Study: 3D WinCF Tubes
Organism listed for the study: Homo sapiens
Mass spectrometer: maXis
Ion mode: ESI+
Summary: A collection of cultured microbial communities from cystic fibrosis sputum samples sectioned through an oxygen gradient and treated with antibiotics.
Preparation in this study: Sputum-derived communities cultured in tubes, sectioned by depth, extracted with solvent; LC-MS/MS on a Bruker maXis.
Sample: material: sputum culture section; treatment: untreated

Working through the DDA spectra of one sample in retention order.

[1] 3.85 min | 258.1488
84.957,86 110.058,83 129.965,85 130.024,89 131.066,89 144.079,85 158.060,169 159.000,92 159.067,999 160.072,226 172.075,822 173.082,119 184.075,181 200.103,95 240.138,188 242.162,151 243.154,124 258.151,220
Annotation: Fragments: 240.138 C16H18NO+, 172.075 C11H10NO+, 158.060 C10H8NO+, 144.079 C10H10N+. Ion C16H20NO2+, likely [M+H]+ of C16H19NO2; structure open. Class: Quinolines and derivatives. Confidence 0.94.

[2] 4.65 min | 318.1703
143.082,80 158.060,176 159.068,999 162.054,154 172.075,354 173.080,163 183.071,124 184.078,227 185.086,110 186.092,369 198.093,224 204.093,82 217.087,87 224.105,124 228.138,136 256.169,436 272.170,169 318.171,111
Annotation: Main product ions: 256.169 C17H22NO+, 228.138 C15H18NO+, 186.092 C12H12NO+, 172.075 C11H10NO+, 162.054 C9H8NO2+, 158.060 C10H8NO+. The ion is C18H24NO4+. Confidence 0.95.

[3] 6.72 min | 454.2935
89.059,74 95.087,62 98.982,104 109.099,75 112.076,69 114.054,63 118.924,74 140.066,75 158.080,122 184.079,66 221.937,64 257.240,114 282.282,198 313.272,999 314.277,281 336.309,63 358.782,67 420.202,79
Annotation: Peaks explained: 313.272 C19H37O3+, 158.080 C7H12NO3+, 112.076 C6H10NO+, 89.059 C4H9O2+. The ion is C21H45NO7P+. Class: Glycerophospholipids. Confidence 0.93.

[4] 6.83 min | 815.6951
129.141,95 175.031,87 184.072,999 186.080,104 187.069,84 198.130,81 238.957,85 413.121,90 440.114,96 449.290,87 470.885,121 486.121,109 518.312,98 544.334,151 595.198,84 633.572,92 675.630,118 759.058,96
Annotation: Fragments are those of a sphingomyelin. Mass fits SM 42:1;O2, C47H95N2O6P, as [M+H]+. Only the total of carbons and double bonds is known.

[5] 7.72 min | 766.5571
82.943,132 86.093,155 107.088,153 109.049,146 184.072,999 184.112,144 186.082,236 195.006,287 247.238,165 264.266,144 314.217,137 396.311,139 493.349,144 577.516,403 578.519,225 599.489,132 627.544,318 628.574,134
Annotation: Assigned ions: 627.544 C38H76O4P+, 577.516 C37H69O4+, 184.112 C13H14N+, 109.049 C3H9O4+. Fragments are those of a phosphatidylglycerol (or its isomer BMP). Mass fits PG 34:1, C40H77O10P, as [M+NH4]+.

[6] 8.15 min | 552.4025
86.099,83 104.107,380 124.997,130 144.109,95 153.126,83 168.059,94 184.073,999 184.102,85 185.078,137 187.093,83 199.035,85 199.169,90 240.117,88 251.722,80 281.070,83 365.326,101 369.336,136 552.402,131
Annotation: [M+H]+ of LPC 20:0, C28H58NO7P (rule-based lipid annotation). Branching and the place of the chain on the backbone are not determined.

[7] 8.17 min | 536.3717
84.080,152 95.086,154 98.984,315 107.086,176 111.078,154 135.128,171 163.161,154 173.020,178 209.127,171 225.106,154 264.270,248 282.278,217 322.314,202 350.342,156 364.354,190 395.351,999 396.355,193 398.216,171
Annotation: LPE 22:1, C27H54NO7P, [M+H]+; lysophosphatidylethanolamine by its class-specific fragments.

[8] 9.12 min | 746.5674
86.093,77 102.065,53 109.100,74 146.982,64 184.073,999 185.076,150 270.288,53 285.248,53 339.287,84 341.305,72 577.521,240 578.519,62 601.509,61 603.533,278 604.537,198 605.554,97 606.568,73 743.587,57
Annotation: The ion is C41H81NO8P+. Class: Glycerophospholipids. Confidence 0.98.

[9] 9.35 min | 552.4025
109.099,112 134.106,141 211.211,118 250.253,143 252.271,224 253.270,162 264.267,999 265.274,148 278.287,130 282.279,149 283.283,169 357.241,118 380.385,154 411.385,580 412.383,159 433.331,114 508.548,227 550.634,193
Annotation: Ion formula probably C28H59NO7P+. Confidence 0.58.

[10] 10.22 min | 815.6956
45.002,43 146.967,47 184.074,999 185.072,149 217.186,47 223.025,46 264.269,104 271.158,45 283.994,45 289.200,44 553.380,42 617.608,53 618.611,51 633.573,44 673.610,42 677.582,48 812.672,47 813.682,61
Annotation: sphingomyelin; SM 42:1;O2; C47H95N2O6P; [M+H]+.

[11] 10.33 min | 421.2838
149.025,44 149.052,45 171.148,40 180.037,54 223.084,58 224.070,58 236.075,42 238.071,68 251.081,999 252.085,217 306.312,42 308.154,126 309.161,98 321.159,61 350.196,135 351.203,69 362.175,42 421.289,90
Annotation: Ion C27H37N2O2+, likely [M+H]+ of C27H36N2O2; structure open. Class: Anthracenes. Confidence 0.94.
Candidates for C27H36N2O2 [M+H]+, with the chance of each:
- CCCCCCCCNc1ccc(NCCCCC)c2c1C(=O)c1ccccc1C2=O (in silico) 0.12
- 1-(2-ethylhexylamino)-4-(pentylamino)anthracene-9,10-dione, CCCCCNc1ccc(NCC(CC)CCCC)c2c1C(=O)c1ccccc1C2=O 0.09
- something else 0.79
